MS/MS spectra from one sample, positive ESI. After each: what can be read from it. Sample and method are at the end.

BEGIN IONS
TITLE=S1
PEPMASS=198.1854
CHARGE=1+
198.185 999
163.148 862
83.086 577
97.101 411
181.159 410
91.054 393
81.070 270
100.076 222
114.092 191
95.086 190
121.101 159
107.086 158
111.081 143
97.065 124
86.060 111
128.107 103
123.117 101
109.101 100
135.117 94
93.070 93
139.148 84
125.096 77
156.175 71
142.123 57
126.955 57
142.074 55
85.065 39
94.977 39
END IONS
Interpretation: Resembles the [M+H-H2O]+ spectrum of 3-hydroxylauric acid (CCCCCCCCCC(O)CC(=O)O, m/z 199.1693); the precursor differs by +HN -O. That gives C12H24NO+. Reads as O replaced by NH (such as acid to amide). The formula is firmer than the structure. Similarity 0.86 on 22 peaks. Observed at 3.7 min.
Peaks:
  81.070 C6H9+
  83.086 C6H11+
  85.065 C5H9O+
  86.060 C4H8NO+
  93.070 C7H9+
  95.086 C7H11+
  97.065 C6H9O+
  97.101 C7H13+
  100.076 C5H10NO+ (C7H14 lost)
  107.086 C8H11+ (C4H13NO lost)
  109.101 C8H13+ (C4H11NO lost)
  111.081 C7H11O+ (C5H13N lost)
  114.092 C6H12NO+ (C6H12 lost)
  121.101 C9H13+ (C3H11NO lost)
  123.117 C9H15+ (C3H9NO lost)
  125.096 C8H13O+ (C4H11N lost)
  128.107 C7H14NO+ (C5H10 lost)
  135.117 C10H15+ (C2H9NO lost)
  139.148 C10H19+ (C2H5NO lost)
  142.123 C8H16NO+ (C4H8 lost)
  163.148 C12H19+ (H2O + NH3 lost)
  181.159 C12H21O+ (NH3 lost)
  198.185 C12H24NO+ precursor

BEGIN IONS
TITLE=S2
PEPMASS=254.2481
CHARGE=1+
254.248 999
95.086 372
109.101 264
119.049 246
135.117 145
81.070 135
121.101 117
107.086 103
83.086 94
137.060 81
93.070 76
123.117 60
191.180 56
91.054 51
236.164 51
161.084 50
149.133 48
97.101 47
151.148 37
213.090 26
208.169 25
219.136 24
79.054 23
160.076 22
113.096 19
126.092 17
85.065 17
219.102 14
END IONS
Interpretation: Composition C16H32NO+; not identified further. Confidence 0.99. Observed at 3.3 min.
Ranked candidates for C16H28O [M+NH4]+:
  3-methoxy-3,7,11-trimethyldodeca-1,6,10-triene, C=CC(C)(CCC=C(C)CCC=C(C)C)OC 19%
  1-methoxy-3,7,11-trimethyldodeca-2,6,10-triene, COCC=C(C)CCC=C(C)CCC=C(C)C 5%
  something else 76%
Peaks:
  79.054 C6H7+
  81.070 C6H9+
  83.086 C6H11+
  85.065 C5H9O+
  91.054 C7H7+
  93.070 C7H9+
  95.086 C7H11+
  97.101 C7H13+
  107.086 C8H11+
  109.101 C8H13+
  113.096 C7H13O+
  121.101 C9H13+
  123.117 C9H15+
  135.117 C10H15+
  151.148 C11H19+
  191.180 C14H23+ (C2H9NO lost)
  254.248 C16H32NO+ precursor

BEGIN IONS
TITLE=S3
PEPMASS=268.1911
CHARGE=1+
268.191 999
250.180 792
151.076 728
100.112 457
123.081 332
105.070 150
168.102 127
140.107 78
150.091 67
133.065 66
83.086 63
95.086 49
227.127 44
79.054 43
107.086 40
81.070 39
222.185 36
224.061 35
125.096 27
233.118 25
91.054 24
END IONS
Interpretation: Ion C15H26NO3+, likely [M+H]+ of C15H25NO3; structure open. Confidence 0.87. Observed at 3.4 min.
Peaks:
  79.054 C6H7+
  81.070 C6H9+
  83.086 C6H11+
  95.086 C7H11+
  100.112 C6H14N+
  105.070 C8H9+
  107.086 C8H11+
  123.081 C8H11O+
  133.065 C9H9O+
  140.107 C8H14NO+
  150.091 C9H12NO+
  151.076 C9H11O2+
  168.102 C9H14NO2+
  222.185 C14H24NO+ (CH2O2 lost)
  250.180 C15H24NO2+ (H2O lost)
  268.191 C15H26NO3+ precursor

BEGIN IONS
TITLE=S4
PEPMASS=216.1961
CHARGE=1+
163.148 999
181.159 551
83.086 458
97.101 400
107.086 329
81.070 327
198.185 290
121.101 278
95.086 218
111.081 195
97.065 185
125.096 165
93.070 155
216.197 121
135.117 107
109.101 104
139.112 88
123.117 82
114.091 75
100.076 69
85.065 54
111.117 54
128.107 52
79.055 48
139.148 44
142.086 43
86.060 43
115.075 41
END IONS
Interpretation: Composition C12H26NO2+; not identified further. Confidence 1.00. Observed at 3.5 min.
Peaks:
  79.055 C6H7+
  81.070 C6H9+
  83.086 C6H11+
  85.065 C5H9O+
  86.060 C4H8NO+
  93.070 C7H9+
  95.086 C7H11+
  97.065 C6H9O+
  97.101 C7H13+
  100.076 C5H10NO+
  107.086 C8H11+
  109.101 C8H13+
  111.081 C7H11O+
  111.117 C8H15+
  114.091 C6H12NO+
  115.075 C6H11O2+
  121.101 C9H13+ (C3H13NO2 lost)
  123.117 C9H15+ (C3H11NO2 lost)
  128.107 C7H14NO+ (C5H12O lost)
  135.117 C10H15+ (C2H11NO2 lost)
  139.112 C9H15O+ (C3H11NO lost)
  139.148 C10H19+ (C2H7NO2 lost)
  163.148 C12H19+ (2 H2O + NH3 lost)
  181.159 C12H21O+ (H2O + NH3 lost)
  198.185 C12H24NO+ (H2O lost)
  216.197 C12H26NO2+ precursor

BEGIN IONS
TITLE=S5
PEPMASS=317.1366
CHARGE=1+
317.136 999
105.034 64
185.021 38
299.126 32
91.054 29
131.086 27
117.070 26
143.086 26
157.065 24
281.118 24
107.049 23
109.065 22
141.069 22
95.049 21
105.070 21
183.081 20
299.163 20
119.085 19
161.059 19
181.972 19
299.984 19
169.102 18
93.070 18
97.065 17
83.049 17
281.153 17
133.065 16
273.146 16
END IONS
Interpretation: Composition C16H22NaO5+; not identified further. This ion alone may not settle the call. Confidence 0.90. Observed at 3.3 min.
Peaks:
  83.049 C5H7O+
  91.054 C7H7+
  93.070 C7H9+
  95.049 C6H7O+
  97.065 C6H9O+
  105.034 C7H5O+
  105.070 C8H9+
  107.049 C7H7O+
  109.065 C7H9O+
  117.070 C9H9+
  119.085 C9H11+
  131.086 C10H11+
  133.065 C9H9O+
  141.069 C11H9+
  143.086 C11H11+
  157.065 C11H9O+
  161.059 C10H9O2+
  169.102 C13H13+
  183.081 C13H11O+
  185.021 C9H6NaO3+
  273.146 C15H22NaO3+ (CO2 lost)
  299.126 C16H20NaO4+ (H2O lost)
  317.136 C16H22NaO5+ precursor

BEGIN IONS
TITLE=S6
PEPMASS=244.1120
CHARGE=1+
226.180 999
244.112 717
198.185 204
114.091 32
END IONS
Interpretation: Unassigned. Observed at 3.6 min.

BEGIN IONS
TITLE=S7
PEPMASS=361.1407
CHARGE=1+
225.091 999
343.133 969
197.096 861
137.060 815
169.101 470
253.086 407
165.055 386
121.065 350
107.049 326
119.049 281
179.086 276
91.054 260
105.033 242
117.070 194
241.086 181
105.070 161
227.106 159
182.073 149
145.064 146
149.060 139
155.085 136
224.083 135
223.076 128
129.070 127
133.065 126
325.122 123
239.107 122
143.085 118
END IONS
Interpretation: Composition C23H21O4+; not identified further. Possibly formed in the source. Confidence 0.99. Observed at 3.6 min.
Peaks:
  91.054 C7H7+
  105.033 C7H5O+
  105.070 C8H9+
  107.049 C7H7O+
  117.070 C9H9+
  119.049 C8H7O+
  121.065 C8H9O+
  129.070 C10H9+
  133.065 C9H9O+
  137.060 C8H9O2+
  143.085 C11H11+
  145.064 C10H9O+
  149.060 C9H9O2+
  155.085 C12H11+
  165.055 C9H9O3+
  169.101 C13H13+
  179.086 C14H11+
  197.096 C14H13O+
  223.076 C15H11O2+
  225.091 C15H13O2+
  227.106 C15H15O2+
  239.107 C16H15O2+
  241.086 C15H13O3+
  253.086 C16H13O3+
  325.122 C23H17O2+ (2 H2O lost)
  343.133 C23H19O3+ (H2O lost)

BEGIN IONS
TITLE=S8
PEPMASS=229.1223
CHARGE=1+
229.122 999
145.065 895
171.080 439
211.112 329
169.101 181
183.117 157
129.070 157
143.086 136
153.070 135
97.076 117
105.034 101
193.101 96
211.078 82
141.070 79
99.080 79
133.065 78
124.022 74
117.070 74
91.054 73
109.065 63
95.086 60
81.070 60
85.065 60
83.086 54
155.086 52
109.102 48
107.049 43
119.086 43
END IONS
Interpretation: Composition C15H17O2+; not identified further. Confidence 1.00. Observed at 3.7 min.
Peaks:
  81.070 C6H9+
  83.086 C6H11+
  85.065 C5H9O+
  91.054 C7H7+
  95.086 C7H11+
  99.080 C6H11O+
  105.034 C7H5O+
  107.049 C7H7O+
  109.065 C7H9O+
  109.102 C8H13+
  117.070 C9H9+
  119.086 C9H11+
  129.070 C10H9+
  133.065 C9H9O+ (C6H8O lost)
  141.070 C11H9+ (C4H8O2 lost)
  143.086 C11H11+ (C4H6O2 lost)
  145.065 C10H9O+ (C5H8O lost)
  153.070 C12H9+ (C3H8O2 lost)
  155.086 C12H11+ (C3H6O2 lost)
  169.101 C13H13+ (C2H4O2 lost)
  171.080 C12H11O+ (C3H6O lost)
  183.117 C14H15+ (CH2O2 lost)
  193.101 C15H13+ (2 H2O lost)
  211.112 C15H15O+ (H2O lost)
  229.122 C15H17O2+ precursor

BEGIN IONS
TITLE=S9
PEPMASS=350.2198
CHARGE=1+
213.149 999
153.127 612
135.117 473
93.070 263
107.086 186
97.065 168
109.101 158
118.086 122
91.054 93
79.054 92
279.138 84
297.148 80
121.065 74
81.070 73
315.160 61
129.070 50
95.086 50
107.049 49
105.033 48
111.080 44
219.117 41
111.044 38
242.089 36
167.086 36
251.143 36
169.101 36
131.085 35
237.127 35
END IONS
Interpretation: Ion C16H32NO7+, likely [M+NH4]+ of C16H28O7; structure open. Confidence 0.94. Observed at 3.6 min.
Peaks:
  79.054 C6H7+
  81.070 C6H9+
  91.054 C7H7+
  93.070 C7H9+
  95.086 C7H11+
  97.065 C6H9O+
  105.033 C7H5O+
  107.049 C7H7O+
  107.086 C8H11+
  109.101 C8H13+
  111.080 C7H11O+
  121.065 C8H9O+
  129.070 C10H9+
  135.117 C10H15+
  153.127 C10H17O+
  213.149 C12H21O3+

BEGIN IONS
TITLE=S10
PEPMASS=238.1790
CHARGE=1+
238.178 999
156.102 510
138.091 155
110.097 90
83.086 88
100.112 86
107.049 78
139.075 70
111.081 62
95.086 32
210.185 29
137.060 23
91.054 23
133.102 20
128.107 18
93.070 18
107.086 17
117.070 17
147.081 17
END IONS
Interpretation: Composition C14H24NO2+; not identified further. Confidence 0.99. Observed at 3.4 min.
Peaks:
  83.086 C6H11+
  91.054 C7H7+
  95.086 C7H11+
  100.112 C6H14N+
  107.049 C7H7O+
  110.097 C7H12N+
  111.081 C7H11O+
  137.060 C8H9O2+
  138.091 C8H12NO+
  139.075 C8H11O2+ (C6H13N lost)
  156.102 C8H14NO2+ (C6H10 lost)
  210.185 C13H24NO+ (CO lost)
  238.178 C14H24NO2+ precursor

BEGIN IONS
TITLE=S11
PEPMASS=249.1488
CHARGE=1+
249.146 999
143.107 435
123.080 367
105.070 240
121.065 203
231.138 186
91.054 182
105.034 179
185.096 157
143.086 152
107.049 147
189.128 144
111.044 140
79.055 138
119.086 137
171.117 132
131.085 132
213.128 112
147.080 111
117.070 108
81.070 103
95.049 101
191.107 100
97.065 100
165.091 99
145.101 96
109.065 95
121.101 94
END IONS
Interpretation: Composition C15H21O3+; not identified further. Confidence 1.00. Observed at 3.3 min.
Peaks:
  79.055 C6H7+
  81.070 C6H9+
  91.054 C7H7+
  95.049 C6H7O+
  97.065 C6H9O+
  105.034 C7H5O+
  105.070 C8H9+
  107.049 C7H7O+
  109.065 C7H9O+
  111.044 C6H7O2+
  117.070 C9H9+
  119.086 C9H11+
  121.065 C8H9O+
  121.101 C9H13+
  123.080 C8H11O+
  131.085 C10H11+
  143.086 C11H11+
  143.107 C8H15O2+
  145.101 C11H13+
  147.080 C10H11O+
  165.091 C10H13O2+ (C5H8O lost)
  171.117 C13H15+ (C2H6O3 lost)
  185.096 C13H13O+ (C2H8O2 lost)
  189.128 C13H17O+ (C2H4O2 lost)
  191.107 C12H15O2+ (C3H6O lost)
  213.128 C15H17O+ (2 H2O lost)
  231.138 C15H19O2+ (H2O lost)
  249.146 C15H21O3+ precursor

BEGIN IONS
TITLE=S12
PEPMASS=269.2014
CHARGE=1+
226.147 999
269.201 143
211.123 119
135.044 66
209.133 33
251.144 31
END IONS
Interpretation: Ion C18H25N2+, likely [M+H]+ of C18H24N2; structure open. Confidence 0.96. Observed at 3.4 min.
Ranked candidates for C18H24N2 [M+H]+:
  4-N-phenyl-1-N,4-N-di(propan-2-yl)benzene-1,4-diamine, CC(C)Nc1ccc(N(c2ccccc2)C(C)C)cc1 22%
  N-propan-2-yl-4-[4-(propan-2-ylamino)phenyl]aniline, CC(C)Nc1ccc(-c2ccc(NC(C)C)cc2)cc1 3%
  something else 75%
Peaks:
  211.123 C14H15N2+ (C4H10 lost)
  269.201 C18H25N2+ precursor

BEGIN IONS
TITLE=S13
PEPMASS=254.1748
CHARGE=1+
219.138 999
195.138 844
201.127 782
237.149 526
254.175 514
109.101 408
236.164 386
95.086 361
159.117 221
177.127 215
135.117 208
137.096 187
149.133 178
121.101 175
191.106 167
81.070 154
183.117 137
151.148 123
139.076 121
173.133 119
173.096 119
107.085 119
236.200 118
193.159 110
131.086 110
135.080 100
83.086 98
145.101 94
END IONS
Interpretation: Composition C14H24NO3+; not identified further. Confidence 1.00. Observed at 3.5 min.
Peaks:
  81.070 C6H9+
  83.086 C6H11+
  95.086 C7H11+
  107.085 C8H11+
  109.101 C8H13+
  121.101 C9H13+
  131.086 C10H11+
  135.080 C9H11O+
  135.117 C10H15+
  137.096 C9H13O+
  139.076 C8H11O2+
  145.101 C11H13+
  149.133 C11H17+
  151.148 C11H19+
  159.117 C12H15+ (C2H9NO3 lost)
  173.096 C12H13O+ (C2H11NO2 lost)
  173.133 C13H17+ (CH7NO3 lost)
  177.127 C12H17O+ (C2H7NO2 lost)
  183.117 C14H15+ (H9NO3 lost)
  191.106 C12H15O2+ (C2H9NO lost)
  193.159 C13H21O+ (CH3NO2 lost)
  195.138 C12H19O2+ (C2H5NO lost)
  201.127 C14H17O+ (2 H2O + NH3 lost)
  219.138 C14H19O2+ (H2O + NH3 lost)
  236.164 C14H22NO2+ (H2O lost)
  237.149 C14H21O3+ (NH3 lost)
  254.175 C14H24NO3+ precursor

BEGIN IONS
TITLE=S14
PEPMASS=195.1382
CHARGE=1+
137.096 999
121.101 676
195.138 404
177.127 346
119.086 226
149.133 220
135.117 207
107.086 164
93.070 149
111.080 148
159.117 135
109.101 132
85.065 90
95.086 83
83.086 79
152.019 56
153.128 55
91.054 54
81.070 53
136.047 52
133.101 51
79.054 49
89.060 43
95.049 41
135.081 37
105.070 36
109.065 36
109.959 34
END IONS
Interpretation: Composition C12H19O2+; not identified further. Confidence 0.92. Observed at 3.4 min.
Peaks:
  79.054 C6H7+
  81.070 C6H9+
  83.086 C6H11+
  85.065 C5H9O+
  91.054 C7H7+
  93.070 C7H9+
  95.049 C6H7O+
  95.086 C7H11+
  107.086 C8H11+ (C4H8O2 lost)
  109.101 C8H13+ (C4H6O2 lost)
  111.080 C7H11O+ (C5H8O lost)
  119.086 C9H11+ (C3H8O2 lost)
  121.101 C9H13+ (C3H6O2 lost)
  133.101 C10H13+ (C2H6O2 lost)
  135.117 C10H15+ (C2H4O2 lost)
  137.096 C9H13O+ (C3H6O lost)
  149.133 C11H17+ (CH2O2 lost)
  153.128 C10H17O+ (C2H2O lost)
  159.117 C12H15+ (2 H2O lost)
  177.127 C12H17O+ (H2O lost)
  195.138 C12H19O2+ precursor

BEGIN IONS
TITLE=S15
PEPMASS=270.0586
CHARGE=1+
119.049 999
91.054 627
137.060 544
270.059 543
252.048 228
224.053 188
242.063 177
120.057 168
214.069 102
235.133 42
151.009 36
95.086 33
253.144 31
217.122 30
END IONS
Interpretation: Ion C15H12NO2S+, likely [M+H]+ of C15H11NO2S; structure open. Confidence 0.97. Observed at 3.5 min.
Ranked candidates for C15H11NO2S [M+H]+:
  O=C(COc1nc2ccccc2s1)c1ccccc1 (in silico) 9%
  3-phenacyl-1,3-benzothiazol-2-one, O=C(Cn1c(=O)sc2ccccc21)c1ccccc1 5%
  something else 86%
Peaks:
  91.054 C7H7+
  119.049 C8H7O+
  214.069 C13H12NS+ (C2O2 lost)
  224.053 C14H10NS+ (CH2O2 lost)
  242.063 C14H12NOS+ (CO lost)
  252.048 C15H10NOS+ (H2O lost)
  270.059 C15H12NO2S+ precursor

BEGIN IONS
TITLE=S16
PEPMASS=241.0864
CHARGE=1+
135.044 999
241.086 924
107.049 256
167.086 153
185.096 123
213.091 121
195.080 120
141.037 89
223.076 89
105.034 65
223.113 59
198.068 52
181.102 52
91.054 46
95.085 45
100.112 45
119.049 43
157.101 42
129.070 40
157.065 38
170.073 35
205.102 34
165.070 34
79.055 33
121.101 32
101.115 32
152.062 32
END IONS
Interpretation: Tentative composition C15H13O3+. Confidence 0.82. Observed at 3.6 min.
Peaks:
  91.054 C7H7+
  105.034 C7H5O+
  107.049 C7H7O+
  119.049 C8H7O+
  129.070 C10H9+
  135.044 C8H7O2+
  157.101 C12H13+ (C3O3 lost)
  167.086 C13H11+ (C2H2O3 lost)
  185.096 C13H13O+ (C2O2 lost)
  195.080 C14H11O+ (CH2O2 lost)
  213.091 C14H13O2+ (CO lost)
  223.076 C15H11O2+ (H2O lost)
  241.086 C15H13O3+ precursor

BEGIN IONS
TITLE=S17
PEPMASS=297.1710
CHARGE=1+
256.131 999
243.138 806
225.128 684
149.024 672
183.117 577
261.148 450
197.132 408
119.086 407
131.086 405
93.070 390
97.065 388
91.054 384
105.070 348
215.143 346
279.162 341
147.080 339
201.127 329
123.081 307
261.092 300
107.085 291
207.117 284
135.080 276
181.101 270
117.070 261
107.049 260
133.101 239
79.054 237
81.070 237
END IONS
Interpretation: Composition C16H25O5+; not identified further. Confidence 1.00. Observed at 3.7 min.
Peaks:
  79.054 C6H7+
  81.070 C6H9+
  91.054 C7H7+
  93.070 C7H9+
  97.065 C6H9O+
  105.070 C8H9+
  107.049 C7H7O+
  107.085 C8H11+
  117.070 C9H9+
  119.086 C9H11+
  123.081 C8H11O+
  131.086 C10H11+
  133.101 C10H13+
  135.080 C9H11O+
  147.080 C10H11O+
  149.024 C8H5O3+
  181.101 C14H13+
  183.117 C14H15+
  197.132 C15H17+
  201.127 C14H17O+ (C2H8O4 lost)
  207.117 C16H15+ (H10O5 lost)
  215.143 C15H19O+ (CH6O4 lost)
  225.128 C16H17O+ (H8O4 lost)
  243.138 C16H19O2+ (3 H2O lost)
  261.148 C16H21O3+ (2 H2O lost)
  279.162 C16H23O4+ (H2O lost)

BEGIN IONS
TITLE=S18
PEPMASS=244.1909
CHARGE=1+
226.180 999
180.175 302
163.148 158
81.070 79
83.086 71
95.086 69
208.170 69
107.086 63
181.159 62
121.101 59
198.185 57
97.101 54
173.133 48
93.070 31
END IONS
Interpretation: Ion C13H26NO3+, likely [M+H]+ of C13H25NO3; structure open. Likely class: Fatty Acyls. Confidence 0.99. Observed at 3.7 min.
Ranked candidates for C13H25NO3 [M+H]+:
  13-amino-13-oxotridecanoic acid, NC(=O)CCCCCCCCCCCC(=O)O (in silico) 21%
  something else 79%
Peaks:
  81.070 C6H9+
  83.086 C6H11+
  95.086 C7H11+
  97.101 C7H13+
  107.086 C8H11+
  121.101 C9H13+
  163.148 C12H19+ (CH7NO3 lost)
  173.133 C13H17+ (H9NO3 lost)
  180.175 C12H22N+ (CH2O2 + H2O lost)
  181.159 C12H21O+ (CH5NO2 lost)
  198.185 C12H24NO+ (CH2O2 lost)
  208.170 C13H22NO+ (2 H2O lost)
  226.180 C13H24NO2+ (H2O lost)

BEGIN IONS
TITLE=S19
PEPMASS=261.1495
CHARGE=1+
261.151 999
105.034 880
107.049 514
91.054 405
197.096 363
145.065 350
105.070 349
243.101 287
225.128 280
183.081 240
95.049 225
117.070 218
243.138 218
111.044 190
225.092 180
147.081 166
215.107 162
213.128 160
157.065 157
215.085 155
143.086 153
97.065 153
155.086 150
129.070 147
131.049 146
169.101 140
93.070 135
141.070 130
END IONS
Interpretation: Composition C16H21O3+; not identified further. Confidence 1.00. Observed at 3.3 min.
Peaks:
  91.054 C7H7+
  93.070 C7H9+
  95.049 C6H7O+
  97.065 C6H9O+
  105.034 C7H5O+
  105.070 C8H9+
  107.049 C7H7O+
  111.044 C6H7O2+
  117.070 C9H9+
  129.070 C10H9+
  131.049 C9H7O+
  141.070 C11H9+
  143.086 C11H11+
  145.065 C10H9O+
  147.081 C10H11O+
  155.086 C12H11+
  157.065 C11H9O+
  169.101 C13H13+ (C3H8O3 lost)
  183.081 C13H11O+ (C3H10O2 lost)
  197.096 C14H13O+ (C2H8O2 lost)
  213.128 C15H17O+ (CH4O2 lost)
  215.107 C14H15O2+ (C2H6O lost)
  225.128 C16H17O+ (2 H2O lost)
  243.138 C16H19O2+ (H2O lost)
  261.151 C16H21O3+ precursor

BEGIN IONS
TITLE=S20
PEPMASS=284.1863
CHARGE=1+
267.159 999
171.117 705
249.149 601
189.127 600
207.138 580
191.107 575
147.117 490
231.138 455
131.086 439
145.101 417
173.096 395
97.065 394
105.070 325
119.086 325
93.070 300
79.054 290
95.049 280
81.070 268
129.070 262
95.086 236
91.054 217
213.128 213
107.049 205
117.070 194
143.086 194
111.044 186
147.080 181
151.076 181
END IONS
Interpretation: Ion C15H26NO4+, likely [M+NH4]+ of C15H22O4; structure open. Confidence 0.99. Observed at 3.3 min.
Peaks:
  79.054 C6H7+
  81.070 C6H9+
  91.054 C7H7+
  93.070 C7H9+
  95.049 C6H7O+
  95.086 C7H11+
  97.065 C6H9O+
  105.070 C8H9+
  107.049 C7H7O+
  111.044 C6H7O2+
  117.070 C9H9+
  119.086 C9H11+
  129.070 C10H9+
  131.086 C10H11+
  143.086 C11H11+
  145.101 C11H13+
  147.080 C10H11O+
  147.117 C11H15+
  151.076 C9H11O2+
  171.117 C13H15+
  173.096 C12H13O+
  189.127 C13H17O+ (C2H9NO3 lost)
  191.107 C12H15O2+ (C3H11NO2 lost)
  207.138 C13H19O2+ (C2H7NO2 lost)
  213.128 C15H17O+ (H9NO3 lost)
  231.138 C15H19O2+ (2 H2O + NH3 lost)
  249.149 C15H21O3+ (H2O + NH3 lost)
  267.159 C15H23O4+ (NH3 lost)

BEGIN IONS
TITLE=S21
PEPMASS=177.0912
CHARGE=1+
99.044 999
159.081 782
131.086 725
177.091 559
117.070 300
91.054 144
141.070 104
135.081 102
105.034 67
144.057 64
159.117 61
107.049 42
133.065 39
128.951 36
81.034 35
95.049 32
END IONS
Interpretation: Composition C11H13O2+; not identified further. Confidence 1.00. Observed at 3.3 min.
Peaks:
  91.054 C7H7+ (C4H6O2 lost)
  99.044 C5H7O2+ (C6H6 lost)
  105.034 C7H5O+ (C4H8O lost)
  107.049 C7H7O+ (C4H6O lost)
  117.070 C9H9+ (C2H4O2 lost)
  131.086 C10H11+ (CH2O2 lost)
  135.081 C9H11O+ (C2H2O lost)
  141.070 C11H9+ (2 H2O lost)
  159.081 C11H11O+ (H2O lost)
  177.091 C11H13O2+ precursor

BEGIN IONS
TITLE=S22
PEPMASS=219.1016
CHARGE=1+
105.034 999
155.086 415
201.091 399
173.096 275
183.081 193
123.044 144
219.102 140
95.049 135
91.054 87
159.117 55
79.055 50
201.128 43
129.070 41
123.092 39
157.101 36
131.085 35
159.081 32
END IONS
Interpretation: Composition C13H15O3+; not identified further. Confidence 1.00. Observed at 3.5 min.
Peaks:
  79.055 C6H7+
  91.054 C7H7+
  95.049 C6H7O+
  105.034 C7H5O+
  123.044 C7H7O2+ (C6H8O lost)
  129.070 C10H9+ (C3H6O3 lost)
  155.086 C12H11+ (CH2O2 + H2O lost)
  173.096 C12H13O+ (CH2O2 lost)
  183.081 C13H11O+ (2 H2O lost)
  201.091 C13H13O2+ (H2O lost)
  219.102 C13H15O3+ precursor

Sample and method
Species: Marinobacter
Instrument: Q Exactive
Preparation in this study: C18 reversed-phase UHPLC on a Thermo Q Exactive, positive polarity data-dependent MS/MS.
Project: Bacterial inhibitory zone exp 20190118
MassIVE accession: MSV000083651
